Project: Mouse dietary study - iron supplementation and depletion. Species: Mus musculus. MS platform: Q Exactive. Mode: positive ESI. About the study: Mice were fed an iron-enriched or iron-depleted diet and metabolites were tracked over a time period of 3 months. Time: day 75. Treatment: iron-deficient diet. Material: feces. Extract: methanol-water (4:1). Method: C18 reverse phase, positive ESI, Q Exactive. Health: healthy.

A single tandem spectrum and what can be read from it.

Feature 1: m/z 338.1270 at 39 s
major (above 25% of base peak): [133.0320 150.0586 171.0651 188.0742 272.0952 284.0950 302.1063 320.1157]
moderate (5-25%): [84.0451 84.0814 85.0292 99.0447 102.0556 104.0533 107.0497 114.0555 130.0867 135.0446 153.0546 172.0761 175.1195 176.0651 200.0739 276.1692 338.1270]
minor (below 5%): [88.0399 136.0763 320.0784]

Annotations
1 (338.1270): Ion formula probably C13H24NO7S+.
Annotated peaks: 338.1270: precursor; 320.1157: C13H22NO6S+; 302.1063: C13H20NO5S+; 284.0950: C13H18NO4S+; 272.0952: C12H18NO4S+; 200.0739: C9H14NO2S+; 188.0742: C8H14NO2S+; 172.0761: C11H10NO+; 171.0651: C8H11O4+; 153.0546: C8H9O3+; 150.0586: C5H12NO2S+; 136.0763: C8H10NO+; 135.0446: C8H7O2+; 133.0320: C5H9O2S+; 130.0867: C6H12NO2+; 114.0555: C5H8NO2+; 107.0497: C7H7O+; 104.0533: C4H10NS+; 102.0556: C4H8NO2+; 99.0447: C5H7O2+; 88.0399: C3H6NO2+; 85.0292: C4H5O2+; 84.0814: C5H10N+; 84.0451: C4H6NO+
